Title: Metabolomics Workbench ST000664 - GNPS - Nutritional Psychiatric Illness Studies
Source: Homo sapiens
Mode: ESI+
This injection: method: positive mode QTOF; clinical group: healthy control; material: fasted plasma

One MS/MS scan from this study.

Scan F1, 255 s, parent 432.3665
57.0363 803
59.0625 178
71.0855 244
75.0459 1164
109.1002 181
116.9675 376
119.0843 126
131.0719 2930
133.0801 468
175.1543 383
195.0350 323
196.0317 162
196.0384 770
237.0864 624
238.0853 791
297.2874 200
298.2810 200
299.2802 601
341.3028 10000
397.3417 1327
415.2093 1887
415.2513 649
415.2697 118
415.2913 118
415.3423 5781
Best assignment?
The ion is C24H50NO5+. Confidence 0.99.
Assigned peaks: 415.3423 C24H47O5+; 341.3028 C21H41O3+
